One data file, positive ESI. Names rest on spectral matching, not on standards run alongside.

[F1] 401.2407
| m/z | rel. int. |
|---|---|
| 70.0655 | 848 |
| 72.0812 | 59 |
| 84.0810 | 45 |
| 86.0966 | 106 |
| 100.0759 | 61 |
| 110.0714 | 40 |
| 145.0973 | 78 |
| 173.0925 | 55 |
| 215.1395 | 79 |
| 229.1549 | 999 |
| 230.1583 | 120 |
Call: Likely formula C18H32N4O6 ([M+H]+, ion C18H33N4O6+). Retention time: 104 s.
Peak formulas, by exact mass: 229.1549 C11H21N2O3+; 215.1395 C10H19N2O3+; 173.0925 C7H13N2O3+; 145.0973 C6H13N2O2+; 110.0714 C5H8N3+; 100.0759 C5H10NO+; 86.0966 C5H12N+; 84.0810 C5H10N+; 72.0812 C4H10N+; 70.0655 C4H8N+

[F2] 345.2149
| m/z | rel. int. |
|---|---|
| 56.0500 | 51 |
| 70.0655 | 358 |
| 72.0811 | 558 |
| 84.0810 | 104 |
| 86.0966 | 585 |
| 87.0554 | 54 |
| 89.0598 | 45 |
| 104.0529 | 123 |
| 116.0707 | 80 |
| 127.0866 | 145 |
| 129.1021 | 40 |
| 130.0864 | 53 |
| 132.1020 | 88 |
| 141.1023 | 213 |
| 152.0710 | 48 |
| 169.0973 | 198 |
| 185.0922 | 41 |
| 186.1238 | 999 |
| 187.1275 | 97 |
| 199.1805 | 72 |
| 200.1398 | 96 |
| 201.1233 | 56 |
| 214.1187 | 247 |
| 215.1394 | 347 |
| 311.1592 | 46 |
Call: Likely formula C15H28N4O5 ([M+H]+, ion C15H29N4O5+). Retention time: 105 s.
Peak formulas, by exact mass: 215.1394 C10H19N2O3+; 214.1187 C9H16N3O3+; 201.1233 C9H17N2O3+; 200.1398 C9H18N3O2+; 199.1805 C11H23N2O+; 186.1238 C8H16N3O2+; 185.0922 C8H13N2O3+; 169.0973 C8H13N2O2+; 152.0710 C8H10NO2+; 141.1023 C7H13N2O+; 132.1020 C6H14NO2+; 130.0864 C6H12NO2+; 129.1021 C6H13N2O+; 127.0866 C6H11N2O+; 116.0707 C5H10NO2+; 89.0598 C4H9O2+; 87.0554 C3H7N2O+; 86.0966 C5H12N+; 84.0810 C5H10N+; 72.0811 C4H10N+; 70.0655 C4H8N+; 56.0500 C3H6N+

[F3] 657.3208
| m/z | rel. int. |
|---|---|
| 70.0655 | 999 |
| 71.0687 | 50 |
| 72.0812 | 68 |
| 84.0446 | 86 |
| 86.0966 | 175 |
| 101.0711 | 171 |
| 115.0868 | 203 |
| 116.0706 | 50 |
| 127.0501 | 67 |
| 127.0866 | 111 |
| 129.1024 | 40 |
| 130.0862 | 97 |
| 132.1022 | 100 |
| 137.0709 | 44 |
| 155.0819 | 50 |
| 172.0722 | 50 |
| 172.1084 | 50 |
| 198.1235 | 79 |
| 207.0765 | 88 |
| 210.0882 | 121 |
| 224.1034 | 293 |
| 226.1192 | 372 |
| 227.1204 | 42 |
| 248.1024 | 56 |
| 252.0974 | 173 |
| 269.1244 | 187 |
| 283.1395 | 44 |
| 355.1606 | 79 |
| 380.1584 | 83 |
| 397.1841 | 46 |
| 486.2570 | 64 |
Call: Likely formula C27H44N8O11 ([M+H]+, ion C27H45N8O11+). Likely class: Polypeptides. Retention time: 106 s.
Peak formulas, by exact mass: 486.2570 C21H36N5O8+; 252.0974 C11H14N3O4+; 248.1024 C12H14N3O3+; 226.1192 C10H16N3O3+; 224.1034 C10H14N3O3+; 210.0882 C9H12N3O3+; 207.0765 C10H11N2O3+; 198.1235 C9H16N3O2+; 172.1084 C7H14N3O2+; 172.0722 C6H10N3O3+; 155.0819 C7H11N2O2+; 137.0709 C7H9N2O+; 132.1022 C6H14NO2+; 130.0862 C6H12NO2+; 129.1024 C6H13N2O+; 127.0866 C6H11N2O+; 127.0501 C5H7N2O2+; 116.0706 C5H10NO2+; 115.0868 C5H11N2O+; 101.0711 C4H9N2O+; 86.0966 C5H12N+; 84.0446 C4H6NO+; 72.0812 C4H10N+; 70.0655 C4H8N+

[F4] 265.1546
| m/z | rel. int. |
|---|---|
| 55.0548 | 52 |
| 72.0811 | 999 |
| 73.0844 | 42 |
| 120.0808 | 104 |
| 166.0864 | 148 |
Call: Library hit: Valylphenylalanine; C14H20N2O3; [M+H]+; CC(C)C(N)C(=O)NC(Cc1ccccc1)C(=O)O. Retention time: 107 s.
Peak formulas, by exact mass: 166.0864 C9H12NO2+ (piece *NC(Cc1ccccc1)C(=O)O); 120.0808 C8H10N+ phenylalanine immonium; 72.0811 C4H10N+ valine immonium; 55.0548 C4H7+

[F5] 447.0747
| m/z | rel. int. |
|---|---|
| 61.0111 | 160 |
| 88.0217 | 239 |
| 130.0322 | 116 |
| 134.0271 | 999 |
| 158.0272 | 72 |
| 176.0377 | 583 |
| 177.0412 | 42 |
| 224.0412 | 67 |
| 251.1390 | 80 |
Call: No confident match or formula. Retention time: 109 s.

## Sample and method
Source: Mus musculus
MS platform: QExactive
Strain: DBA/2J
Material: feces
Time: 1 week
Study: Mouse Paroxetine administration
